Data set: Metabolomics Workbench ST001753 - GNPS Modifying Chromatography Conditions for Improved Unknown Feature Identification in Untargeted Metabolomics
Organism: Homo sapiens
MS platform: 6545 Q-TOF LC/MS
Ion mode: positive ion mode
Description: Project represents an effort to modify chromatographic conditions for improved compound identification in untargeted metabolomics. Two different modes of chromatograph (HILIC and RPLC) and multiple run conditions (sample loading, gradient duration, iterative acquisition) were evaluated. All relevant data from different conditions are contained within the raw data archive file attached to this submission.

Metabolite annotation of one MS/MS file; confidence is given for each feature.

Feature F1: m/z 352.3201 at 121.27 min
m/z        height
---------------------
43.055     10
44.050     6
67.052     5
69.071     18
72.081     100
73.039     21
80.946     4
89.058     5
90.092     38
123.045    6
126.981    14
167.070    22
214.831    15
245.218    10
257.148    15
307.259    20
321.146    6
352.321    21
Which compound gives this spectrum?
Composition C22H42NO2+; not identified further.
Fragment ions: m/z 43.055 C3H7+; m/z 44.050 C2H6N+; m/z 69.071 C5H9+; m/z 72.081 C4H10N+; m/z 90.092 C4H12NO+; m/z 123.045 C7H7O2+; m/z 352.321 C22H42NO2+ precursor
Ranked candidates for C22H41NO2 [M+H]+: 2-(dimethylamino)ethyl (9Z,12Z)-octadeca-9,12-dienoate, CCCCCC=CCC=CCCCCCCCC(=O)OCCN(C)C: 0.18; something else: 0.82

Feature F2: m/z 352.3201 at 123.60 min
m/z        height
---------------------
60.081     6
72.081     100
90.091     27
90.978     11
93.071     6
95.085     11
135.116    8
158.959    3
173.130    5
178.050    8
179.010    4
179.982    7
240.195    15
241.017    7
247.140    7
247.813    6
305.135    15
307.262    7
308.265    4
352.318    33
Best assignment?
Composition C22H42NO2+; not identified further.
Fragment ions: m/z 60.081 C3H10N+; m/z 72.081 C4H10N+; m/z 90.091 C4H12NO+; m/z 93.071 C7H9+; m/z 95.085 C7H11+; m/z 135.116 C10H15+; m/z 240.195 C14H26NO2+ (loss of C8H16); m/z 307.262 C20H35O2+ (loss of C2H7N); m/z 352.318 C22H42NO2+ precursor

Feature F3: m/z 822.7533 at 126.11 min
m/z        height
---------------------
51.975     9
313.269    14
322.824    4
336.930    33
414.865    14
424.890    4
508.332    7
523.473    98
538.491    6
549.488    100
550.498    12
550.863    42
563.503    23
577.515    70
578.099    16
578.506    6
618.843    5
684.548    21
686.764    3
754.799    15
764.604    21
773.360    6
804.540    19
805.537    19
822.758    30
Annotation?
Level 3: TG 48:1 | C51H96O6 | [M+NH4]+.
Fragment ions: m/z 523.473 C33H63O4+; m/z 549.488 C35H65O4+; m/z 563.503 C36H67O4+; m/z 577.515 C37H69O4+; m/z 822.758 C51H100NO6+ precursor

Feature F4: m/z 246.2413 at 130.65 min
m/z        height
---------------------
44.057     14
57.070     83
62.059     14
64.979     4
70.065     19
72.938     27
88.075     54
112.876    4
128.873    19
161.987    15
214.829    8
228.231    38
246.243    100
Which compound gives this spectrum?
Composition C14H32NO2+; not identified further.
Fragment ions: m/z 57.070 C4H9+ (loss of C10H23NO2); m/z 228.231 C14H30NO+ (loss of H2O); m/z 246.243 C14H32NO2+ precursor

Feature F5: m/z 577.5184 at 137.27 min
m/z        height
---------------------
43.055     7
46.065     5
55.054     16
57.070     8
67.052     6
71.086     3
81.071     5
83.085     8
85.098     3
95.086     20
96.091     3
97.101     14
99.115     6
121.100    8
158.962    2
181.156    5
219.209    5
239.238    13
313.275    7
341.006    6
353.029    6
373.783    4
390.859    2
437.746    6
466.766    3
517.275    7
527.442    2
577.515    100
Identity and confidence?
Composition C37H69O4+; not identified further. Class: Glycerolipids.
Fragment ions: m/z 43.055 C3H7+; m/z 55.054 C4H7+; m/z 57.070 C4H9+; m/z 71.086 C5H11+; m/z 83.085 C6H11+; m/z 95.086 C7H11+; m/z 97.101 C7H13+; m/z 219.209 C16H27+; m/z 239.238 C16H31O+; m/z 313.275 C19H37O3+; m/z 577.515 C37H69O4+ precursor

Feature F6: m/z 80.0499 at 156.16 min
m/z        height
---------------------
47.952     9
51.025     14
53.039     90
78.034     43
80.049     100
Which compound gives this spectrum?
Composition C5H6N+; not identified further.
Fragment ions: m/z 53.039 C4H5+ (loss of HCN); m/z 80.049 C5H6N+ precursor
